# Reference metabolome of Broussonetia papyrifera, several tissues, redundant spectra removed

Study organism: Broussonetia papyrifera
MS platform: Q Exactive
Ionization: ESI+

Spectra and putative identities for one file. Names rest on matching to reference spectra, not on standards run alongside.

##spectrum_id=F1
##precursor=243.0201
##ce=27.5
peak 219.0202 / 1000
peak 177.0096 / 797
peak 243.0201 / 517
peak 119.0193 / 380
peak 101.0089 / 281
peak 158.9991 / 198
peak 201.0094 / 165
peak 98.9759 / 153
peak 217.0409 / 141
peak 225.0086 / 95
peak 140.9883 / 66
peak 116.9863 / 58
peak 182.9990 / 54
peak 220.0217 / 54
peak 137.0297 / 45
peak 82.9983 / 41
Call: Not annotated.

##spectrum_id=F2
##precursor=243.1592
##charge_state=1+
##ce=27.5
peak 211.1330 / 1000 (C12H19O3+ (loss of CH4O))
peak 193.1225 / 902 (C12H17O2+ (loss of CH6O2))
peak 81.0342 / 677 (C5H5O+)
peak 95.0497 / 255 (C6H7O+)
peak 81.0706 / 232 (C6H9+)
peak 83.0499 / 230 (C5H7O+)
peak 91.0548 / 223 (C7H7+)
peak 83.0862 / 213 (C6H11+)
peak 175.1119 / 193 (C12H15O+ (loss of CH8O3))
peak 67.0550 / 176 (C5H7+)
peak 225.1485 / 174 (C13H21O3+ (loss of H2O))
peak 105.0703 / 172 (C8H9+)
peak 55.0551 / 161 (C4H7+)
peak 79.0550 / 161 (C6H7+)
peak 111.0807 / 151 (C7H11O+)
peak 119.0859 / 151 (C9H11+)
peak 147.1170 / 148 (C11H15+ (loss of C2H8O4))
peak 157.1015 / 137 (C12H13+ (loss of CH10O4))
peak 93.0704 / 112 (C7H9+)
peak 131.0858 / 84 (C10H11+)
peak 95.0862 / 83 (C7H11+)
peak 85.0289 / 81 (C4H5O2+)
Call: Likely formula C13H22O4 ([M+H]+, ion C13H23O4+).

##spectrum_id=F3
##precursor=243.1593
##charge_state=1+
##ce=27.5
peak 95.0498 / 1000 (C6H7O+)
peak 193.1224 / 716 (C12H17O2+ (loss of CH6O2))
peak 81.0706 / 574 (C6H9+)
peak 91.0548 / 560 (C7H7+)
peak 133.1013 / 544 (C10H13+)
peak 175.1119 / 540 (C12H15O+ (loss of CH8O3))
peak 67.0551 / 510 (C5H7+)
peak 147.1169 / 472 (C11H15+ (loss of C2H8O4))
peak 79.0549 / 443 (C6H7+)
peak 105.0704 / 442 (C8H9+)
peak 211.1328 / 389 (C12H19O3+ (loss of CH4O))
peak 151.1117 / 384 (C10H15O+ (loss of C3H8O3))
peak 93.0705 / 370 (C7H9+)
peak 129.0700 / 352
peak 83.0498 / 315 (C5H7O+)
peak 135.0806 / 310
peak 157.1013 / 292 (C12H13+ (loss of CH10O4))
peak 109.0653 / 278 (C7H9O+)
peak 149.0964 / 245 (C10H13O+ (loss of C3H10O3))
peak 107.0860 / 242 (C8H11+)
peak 55.0551 / 217 (C4H7+)
peak 131.0859 / 216 (C10H11+)
Call: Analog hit: methyl (2E,6E,10R)-10,11-dihydroxy-3,7,11-trimethyldodeca-2,6-dienoate | COC(=O)C=C(C)CCC=C(C)CCC(O)C(C)(C)O | [M+H]+ | delta -42.0470 | -C3H6. That gives C13H22O4 ([M+H]+). The link is tentative.

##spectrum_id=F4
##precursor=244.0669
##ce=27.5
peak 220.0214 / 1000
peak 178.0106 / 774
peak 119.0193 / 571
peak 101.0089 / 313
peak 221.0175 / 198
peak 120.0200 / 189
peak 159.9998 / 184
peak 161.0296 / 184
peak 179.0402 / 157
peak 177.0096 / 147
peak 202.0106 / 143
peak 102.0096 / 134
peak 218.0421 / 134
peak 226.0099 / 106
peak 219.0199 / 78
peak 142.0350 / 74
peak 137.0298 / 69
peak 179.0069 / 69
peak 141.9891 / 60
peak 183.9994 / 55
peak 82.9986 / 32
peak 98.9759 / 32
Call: Unassigned.

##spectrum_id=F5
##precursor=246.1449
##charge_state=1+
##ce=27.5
peak 166.0864 / 1000 (C9H12NO2+ (loss of CH8N2O2))
peak 212.0919 / 991
peak 141.1023 / 981 (C7H13N2O+)
peak 86.0971 / 923 (C5H12N+)
peak 87.0559 / 842 (C3H7N2O+)
peak 187.1078 / 741 (C8H15N2O3+ (loss of C2H5NO))
peak 110.0240 / 702 (C5H4NO2+)
peak 229.1181 / 667 (C10H17N2O4+ (loss of NH3))
peak 69.0707 / 603 (C5H9+)
peak 113.1077 / 491 (C6H13N2+)
peak 200.1398 / 353 (C9H18N3O2+ (loss of CH2O2))
peak 143.1181 / 310 (C7H15N2O+)
peak 132.1022 / 264 (C6H14NO2+)
peak 98.0243 / 262 (C4H4NO2+)
peak 84.0815 / 207 (C5H10N+)
peak 70.0296 / 204 (C3H4NO+)
peak 85.0402 / 201 (C3H5N2O+)
peak 183.1129 / 155 (C9H15N2O2+ (loss of CH5NO2))
peak 211.1074 / 130 (C10H15N2O3+ (loss of H2O + NH3))
peak 70.0658 / 127 (C4H8N+)
peak 72.0816 / 126 (C4H10N+)
peak 246.1466 / 126 (precursor)
Call: Likely formula C10H19N3O4 ([M+H]+, ion C10H20N3O4+).
Ranked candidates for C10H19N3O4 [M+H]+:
  Asparaginyl-Isoleucine, CCC(C)C(NC(=O)C(N)CC(N)=O)C(=O)O, p=0.18
  Asn-Leu, CC(C)CC(NC(=O)C(N)CC(N)=O)C(=O)O, p=0.04
  something else, p=0.78

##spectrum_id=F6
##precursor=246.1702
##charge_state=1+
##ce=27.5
peak 109.1016 / 1000 (C8H13+)
peak 197.1174 / 559 (C11H17O3+ (loss of CH7NO))
peak 127.1120 / 422 (C8H15O+)
peak 179.1068 / 223 (C11H15O2+ (loss of CH9NO2))
peak 211.1329 / 189 (C12H19O3+ (loss of H2O + NH3))
peak 123.1172 / 143 (C9H15+)
peak 137.0961 / 93 (C9H13O+)
peak 173.1173 / 83 (C9H17O3+ (loss of C3H7NO))
peak 161.0962 / 74 (C11H13O+ (loss of CH11NO3))
peak 155.1067 / 71 (C9H15O2+ (loss of C3H9NO2))
peak 69.0707 / 65 (C5H9+)
peak 95.0497 / 62 (C6H7O+)
peak 95.0861 / 59 (C7H11+)
peak 133.1013 / 54 (C10H13+)
peak 229.1434 / 54 (C12H21O4+ (loss of NH3))
peak 67.0550 / 47 (C5H7+)
peak 119.0860 / 45 (C9H11+)
peak 147.0442 / 40
peak 151.1117 / 36
peak 81.0708 / 34
Call: Ion formula C12H24NO4+; adduct and structure open. Class: Keto acids and derivatives.

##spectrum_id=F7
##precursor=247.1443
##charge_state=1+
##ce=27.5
peak 188.0708 / 1000 (C11H10NO2+ (loss of C3H9N))
peak 146.0602 / 768 (C9H8NO+)
peak 60.0817 / 667 (C3H10N+ protonated trimethylamine)
peak 118.0656 / 282 (C8H8N+ (piece *c1c[nH]c2ccccc12))
peak 144.0809 / 167 (C10H10N+)
peak 247.1446 / 67 (precursor)
peak 170.0601 / 61 (C11H8NO+ (loss of C3H11NO))
peak 143.0732 / 31
Call: [M+H]+ of Hypaphorine (C14H18N2O2); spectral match. C[N+](C)(C)C(Cc1c[nH]c2ccccc12)C(=O)[O-]. Compound class: Organic acids and derivatives / Carboxylic acids and derivatives.

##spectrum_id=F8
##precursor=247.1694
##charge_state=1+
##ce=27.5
peak 247.1694 / 1000 (precursor)
peak 145.1014 / 753 (C11H13+)
peak 229.1591 / 632 (C16H21O+ (loss of H2O))
peak 119.0859 / 464 (C9H11+)
peak 107.0860 / 400 (C8H11+)
peak 105.0704 / 384 (C8H9+)
peak 95.0862 / 370 (C7H11+)
peak 121.1016 / 368 (C9H13+)
peak 159.1169 / 355 (C12H15+ (loss of C4H8O2))
peak 93.0705 / 333 (C7H9+)
peak 91.0549 / 308 (C7H7+)
peak 147.0805 / 301 (C10H11O+)
peak 173.0963 / 297 (C12H13O+ (loss of C4H10O))
peak 131.0857 / 276 (C10H11+)
peak 95.0498 / 260 (C6H7O+)
peak 135.0806 / 255 (C9H11O+)
peak 67.0551 / 249 (C5H7+)
peak 133.1014 / 246 (C10H13+)
peak 81.0707 / 241 (C6H9+)
peak 149.0963 / 240 (C10H13O+ (loss of C6H10O))
peak 109.0652 / 237 (C7H9O+)
peak 201.1640 / 206 (C15H21+ (loss of CH2O2))
Call: Ion formula C16H23O2+; adduct and structure open.

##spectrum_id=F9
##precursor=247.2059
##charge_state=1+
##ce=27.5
peak 81.0706 / 1000 (C6H9+)
peak 247.2059 / 783 (precursor)
peak 67.0551 / 436 (C5H7+)
peak 109.0653 / 345 (C7H9O+)
peak 79.0550 / 334 (C6H7+)
peak 93.0705 / 273 (C7H9+)
peak 95.0861 / 232 (C7H11+)
peak 107.0860 / 230 (C8H11+)
peak 91.0549 / 187 (C7H7+)
peak 121.1015 / 184 (C9H13+)
peak 105.0704 / 146 (C8H9+)
peak 119.0859 / 144 (C9H11+)
peak 229.1955 / 144 (C17H25+ (loss of H2O))
peak 98.9848 / 142
peak 55.0551 / 137 (C4H7+)
peak 69.0707 / 127 (C5H9+)
peak 131.0858 / 122 (C10H11+)
peak 145.1013 / 116 (C11H13+)
peak 123.1171 / 105 (C9H15+)
peak 133.1016 / 105 (C10H13+)
peak 149.1328 / 105 (C11H17+ (loss of C6H10O))
peak 135.1168 / 90 (C10H15+)
Call: Ion formula C17H27O+; adduct and structure open.

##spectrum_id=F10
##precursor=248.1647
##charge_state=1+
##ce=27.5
peak 248.1647 / 1000 (precursor)
peak 176.1435 / 111 (C12H18N+ (loss of C3H4O2))
peak 190.0864 / 101 (C11H12NO2+ (loss of C4H10))
peak 204.1021 / 57 (C12H14NO2+ (loss of C3H8))
peak 118.0655 / 47 (C8H8N+)
peak 218.1176 / 39 (C13H16NO2+ (loss of C2H6))
peak 132.0808 / 22 (C9H10N+)
peak 146.0966 / 17 (C10H12N+)
peak 202.1590 / 17 (C14H20N+ (loss of CH2O2))
peak 205.1103 / 16 (C12H15NO2+•)
peak 203.1661 / 8
peak 160.1122 / 7 (C11H14N+ (loss of C4H8O2))
peak 174.1277 / 7 (C12H16N+ (loss of C3H6O2))
peak 133.0884 / 5
peak 134.0967 / 5 (C9H12N+)
Call: Likely formula C15H21NO2 ([M+H]+, ion C15H22NO2+).

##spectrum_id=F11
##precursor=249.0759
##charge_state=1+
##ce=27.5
peak 203.0705 / 1000 (C12H11O3+ (loss of CH2O2))
peak 249.0761 / 767 (precursor)
peak 143.0493 / 551 (C10H7O+)
peak 175.0757 / 533 (C11H11O2+ (loss of C2H2O3))
peak 171.0442 / 341 (C11H7O2+ (loss of C2H6O3))
peak 115.0546 / 264 (C9H7+)
peak 161.0600 / 249 (C10H9O2+ (loss of C3H4O3))
peak 217.0496 / 149 (C12H9O4+ (loss of CH4O))
peak 160.0518 / 134 (C10H8O2+•)
peak 189.0548 / 117 (C11H9O3+ (loss of C2H4O2))
peak 221.0812 / 54 (C12H13O4+ (loss of CO))
peak 146.0365 / 53
peak 147.0445 / 50 (C9H7O2+)
peak 105.0702 / 36
peak 117.0704 / 32
Call: Ion formula C13H13O5+; adduct and structure open.

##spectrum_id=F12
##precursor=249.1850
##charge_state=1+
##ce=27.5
peak 93.0705 / 1000 (C7H9+)
peak 91.0548 / 431 (C7H7+)
peak 79.0550 / 395 (C6H7+)
peak 121.1015 / 338 (C9H13+)
peak 67.0551 / 256 (C5H7+)
peak 249.1851 / 243 (precursor)
peak 107.0860 / 213 (C8H11+)
peak 133.1014 / 155 (C10H13+)
peak 81.0706 / 122 (C6H9+)
peak 95.0861 / 108 (C7H11+)
peak 119.0859 / 105 (C9H11+)
peak 199.1484 / 94
peak 105.0703 / 90 (C8H9+)
peak 217.1589 / 85
peak 135.1170 / 75 (C10H15+)
peak 175.1482 / 72 (C13H19+ (loss of C3H6O2))
peak 95.0498 / 70 (C6H7O+)
peak 53.0395 / 69 (C4H5+)
peak 131.0858 / 53 (C10H11+)
peak 55.0551 / 48 (C4H7+)
peak 69.0707 / 48 (C5H9+)
peak 189.1639 / 41
Call: Level 3: related to FA 18:4, with -C2H4 (-28.0313 Da). That gives C16H24O2 ([M+H]+). Likely change: C2H4 fewer (chain two carbons shorter). The scaffold is a hypothesis.

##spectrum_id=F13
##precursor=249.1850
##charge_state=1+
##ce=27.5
peak 93.0705 / 1000 (C7H9+)
peak 91.0549 / 429 (C7H7+)
peak 79.0549 / 348 (C6H7+)
peak 121.1015 / 310 (C9H13+)
peak 67.0551 / 239 (C5H7+)
peak 249.1851 / 225 (precursor)
peak 107.0860 / 188 (C8H11+)
peak 133.1013 / 138 (C10H13+)
peak 81.0706 / 115 (C6H9+)
peak 119.0859 / 106 (C9H11+)
peak 199.1483 / 90 (C15H19+ (loss of CH6O2))
peak 105.0703 / 87 (C8H9+)
peak 217.1589 / 84 (C15H21O+ (loss of CH4O))
peak 135.1170 / 73 (C10H15+)
peak 95.0860 / 70 (C7H11+)
peak 95.0497 / 67 (C6H7O+)
peak 53.0395 / 64 (C4H5+)
peak 175.1486 / 58 (C13H19+ (loss of C3H6O2))
peak 131.0856 / 41 (C10H11+)
peak 189.1642 / 39
peak 55.0551 / 38
peak 135.0807 / 37
Call: Ion formula C16H25O2+; adduct and structure open.

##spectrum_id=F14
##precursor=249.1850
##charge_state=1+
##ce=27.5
peak 93.0705 / 1000 (C7H9+)
peak 91.0548 / 395 (C7H7+)
peak 79.0549 / 358 (C6H7+)
peak 121.1015 / 321 (C9H13+)
peak 67.0551 / 257 (C5H7+)
peak 249.1852 / 199 (precursor)
peak 107.0860 / 186 (C8H11+)
peak 133.1014 / 141 (C10H13+)
peak 119.0858 / 107 (C9H11+)
peak 81.0706 / 105 (C6H9+)
peak 199.1483 / 97 (C15H19+ (loss of CH6O2))
peak 95.0861 / 79 (C7H11+)
peak 217.1592 / 73 (C15H21O+ (loss of CH4O))
peak 105.0703 / 72 (C8H9+)
peak 135.1170 / 70 (C10H15+)
peak 95.0497 / 69 (C6H7O+)
peak 175.1483 / 64 (C13H19+ (loss of C3H6O2))
peak 53.0395 / 59 (C4H5+)
peak 131.0856 / 54 (C10H11+)
peak 189.1639 / 48 (C14H21+ (loss of C2H4O2))
peak 117.0701 / 40 (C9H9+)
peak 135.0809 / 35
Call: Ion formula C16H25O2+; adduct and structure open.

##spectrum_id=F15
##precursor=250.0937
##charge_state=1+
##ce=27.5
peak 136.0620 / 1000 (C5H6N5+)
peak 250.0935 / 181 (precursor)
peak 88.0764 / 88
Call: Tentative composition C10H12N5O3+.
Ranked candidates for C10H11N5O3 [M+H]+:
  Nc1ncnc2c1ncn2C1OC(CO)C2OC21, p=0.20
  2-(6-aminopurin-9-yl)-5-methylideneoxolane-3,4-diol, C=C1OC(n2cnc3c(N)ncnc32)C(O)C1O, p=0.06
  3-(6-aminopurin-9-yl)-2-oxabicyclo[3.1.0]hexane-5,6-diol, Nc1ncnc2c1ncn2C1CC2(O)C(O)C2O1, p=0.05
  something else, p=0.69

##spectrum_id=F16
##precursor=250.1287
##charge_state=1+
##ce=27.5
peak 88.0763 / 1000 (C4H10NO+)
peak 85.0291 / 141 (C4H5O2+)
Call: Likely formula C10H19NO6 ([M+H]+, ion C10H20NO6+).
Ranked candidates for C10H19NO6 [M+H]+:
  2-(hydroxymethyl)-6-morpholin-4-yloxane-3,4,5-triol, OCC1OC(N2CCOCC2)C(O)C(O)C1O, p=0.09
  N-[3,4,5-trihydroxy-6-(hydroxymethyl)oxan-2-yl]butanamide, CCCC(=O)NC1OC(CO)C(O)C(O)C1O, p=0.03
  something else, p=0.88

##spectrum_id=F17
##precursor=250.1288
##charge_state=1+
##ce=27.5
peak 88.0764 / 1000 (C4H10NO+)
peak 85.0291 / 131 (C4H5O2+)
Call: Likely formula C10H19NO6 ([M+H]+, ion C10H20NO6+).
Ranked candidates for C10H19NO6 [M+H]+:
  2-(hydroxymethyl)-6-morpholin-4-yloxane-3,4,5-triol, OCC1OC(N2CCOCC2)C(O)C(O)C1O, p=0.09
  N-[3,4,5-trihydroxy-6-(hydroxymethyl)oxan-2-yl]butanamide, CCCC(=O)NC1OC(CO)C(O)C(O)C1O, p=0.03
  something else, p=0.88

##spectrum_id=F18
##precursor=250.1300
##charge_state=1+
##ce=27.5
peak 250.1299 / 1000 (precursor)
peak 136.0619 / 875 (C5H6N5+)
peak 152.0568 / 55 (C5H6N5O+ (loss of C6H10O))
peak 97.0655 / 31
peak 69.0707 / 29
Call: Likely formula C11H15N5O2 ([M+H]+, ion C11H16N5O2+).

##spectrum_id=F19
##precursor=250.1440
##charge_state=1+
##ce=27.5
peak 250.1439 / 1000 (precursor)
peak 140.0707 / 396 (C7H10NO2+)
peak 81.0706 / 385 (C6H9+)
peak 168.0657 / 301 (C8H10NO3+ (loss of C6H10))
peak 109.0652 / 166 (C7H9O+)
peak 79.0550 / 117 (C6H7+)
peak 122.0603 / 104 (C7H8NO+)
peak 204.1387 / 70 (C13H18NO+ (loss of CH2O2))
peak 70.0659 / 47 (C4H8N+)
peak 142.0861 / 43 (C7H12NO2+)
peak 67.0551 / 37 (C5H7+)
peak 93.0704 / 36 (C7H9+)
peak 55.0187 / 34 (C3H3O+)
peak 98.9848 / 33
peak 71.0499 / 32 (C4H7O+)
peak 56.9657 / 31
peak 98.9759 / 29
peak 180.0660 / 29 (C9H10NO3+ (loss of C5H10))
peak 222.1494 / 26 (C13H20NO2+ (loss of CO))
peak 91.0547 / 22 (C7H7+)
peak 96.0811 / 22 (C6H10N+)
peak 95.0495 / 21 (C6H7O+)
Call: Ion formula C14H20NO3+; adduct and structure open. Class: Carboxylic acids and derivatives.

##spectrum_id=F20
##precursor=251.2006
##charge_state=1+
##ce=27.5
peak 81.0706 / 1000 (C6H9+)
peak 95.0861 / 700 (C7H11+)
peak 67.0551 / 426 (C5H7+)
peak 98.9847 / 311
peak 109.1016 / 303 (C8H13+)
peak 251.2006 / 244 (precursor)
peak 201.1639 / 186 (C15H21+ (loss of CH6O2))
peak 79.0550 / 151 (C6H7+)
peak 219.1746 / 137 (C15H23O+ (loss of CH4O))
peak 93.0705 / 124 (C7H9+)
peak 121.1014 / 115 (C9H13+)
peak 135.1169 / 107 (C10H15+)
peak 107.0860 / 75 (C8H11+)
peak 123.1171 / 70 (C9H15+)
peak 145.1014 / 69
peak 119.0856 / 57 (C9H11+)
peak 55.0551 / 53 (C4H7+)
peak 131.0856 / 47 (C10H11+)
peak 69.0707 / 42 (C5H9+)
peak 137.0961 / 42 (C9H13O+)
peak 177.1641 / 42 (C13H21+ (loss of C3H6O2))
peak 91.0548 / 41 (C7H7+)
Call: Ion formula C16H27O2+; adduct and structure open. Class: Fatty Acyls.

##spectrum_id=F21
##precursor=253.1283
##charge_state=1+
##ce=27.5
peak 73.0656 / 1000 (C4H9O+)
peak 98.9847 / 526
peak 85.0291 / 269 (C4H5O2+)
peak 69.0344 / 79 (C4H5O+)
peak 91.0760 / 65 (C4H11O2+)
peak 97.0291 / 57 (C5H5O2+)
peak 84.0814 / 42
peak 127.0392 / 42 (C6H7O3+)
peak 120.0815 / 41
peak 70.0661 / 40
peak 145.0496 / 37
peak 96.0814 / 33
peak 56.9657 / 32
Call: Likely formula C10H20O7 ([M+H]+, ion C10H21O7+).

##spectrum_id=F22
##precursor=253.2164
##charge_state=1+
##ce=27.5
peak 69.0707 / 1000 (C5H9+)
peak 81.0706 / 934 (C6H9+)
peak 98.9847 / 843
peak 95.0861 / 766 (C7H11+)
peak 83.0862 / 714 (C6H11+)
peak 55.0551 / 672 (C4H7+)
peak 67.0551 / 612 (C5H7+)
peak 97.1018 / 488 (C7H13+)
peak 217.1953 / 431 (C16H25+ (loss of 2 H2O))
peak 121.1015 / 414 (C9H13+)
peak 253.2149 / 404 (precursor)
peak 93.0705 / 392 (C7H9+)
peak 109.1016 / 380 (C8H13+)
peak 135.1171 / 336 (C10H15+)
peak 79.0550 / 314 (C6H7+)
peak 235.2057 / 308 (C16H27O+ (loss of H2O))
peak 107.0860 / 304 (C8H11+)
peak 133.1014 / 298 (C10H13+)
peak 119.0859 / 296 (C9H11+)
peak 91.0549 / 245 (C7H7+)
peak 147.1169 / 239
peak 105.0704 / 222 (C8H9+)
Call: Ion formula C16H29O2+; adduct and structure open.

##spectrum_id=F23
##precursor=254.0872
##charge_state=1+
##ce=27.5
peak 219.0501 / 1000 (C8H11O7+ (loss of H2O + NH3))
peak 159.0290 / 421 (C6H7O5+ (loss of C2H9NO3))
peak 103.0395 / 175 (C4H7O3+)
peak 75.0449 / 146 (C3H7O2+)
peak 60.0453 / 82
peak 167.0899 / 80
peak 121.0848 / 74
peak 85.0293 / 70 (C4H5O2+)
peak 71.0135 / 68 (C3H3O2+)
peak 61.0293 / 67 (C2H5O2+)
peak 120.0810 / 53
peak 87.0446 / 46 (C4H7O2+)
peak 210.1491 / 44
peak 131.0339 / 35
Call: Likely formula C8H12O8 ([M+NH4]+, ion C8H16NO8+).
Ranked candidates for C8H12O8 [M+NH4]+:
  COC(=O)C(O)C(O)(C(=O)OC)C(=O)OC (in silico), p=0.13
  COC(=O)C(O)C(O)(CC(=O)O)C(=O)OC, p=0.09
  something else, p=0.78

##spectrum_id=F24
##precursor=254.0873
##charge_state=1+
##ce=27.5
peak 219.0503 / 1000 (C8H11O7+ (loss of H2O + NH3))
peak 159.0290 / 447 (C6H7O5+ (loss of C2H9NO3))
peak 103.0395 / 148 (C4H7O3+)
peak 75.0448 / 119 (C3H7O2+)
peak 61.0293 / 54 (C2H5O2+)
peak 71.0135 / 49 (C3H3O2+)
peak 85.0291 / 42 (C4H5O2+)
peak 131.0343 / 38
peak 187.0245 / 38
Call: Likely formula C8H12O8 ([M+NH4]+, ion C8H16NO8+).
Ranked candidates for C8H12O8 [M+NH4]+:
  COC(=O)C(O)C(O)(C(=O)OC)C(=O)OC (in silico), p=0.13
  COC(=O)C(O)C(O)(CC(=O)O)C(=O)OC, p=0.09
  something else, p=0.78

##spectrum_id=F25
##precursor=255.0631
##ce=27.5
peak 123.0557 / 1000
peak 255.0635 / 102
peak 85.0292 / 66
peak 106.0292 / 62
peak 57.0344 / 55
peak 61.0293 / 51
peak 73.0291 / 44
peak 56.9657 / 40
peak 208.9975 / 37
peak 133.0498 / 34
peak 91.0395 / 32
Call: Unassigned.
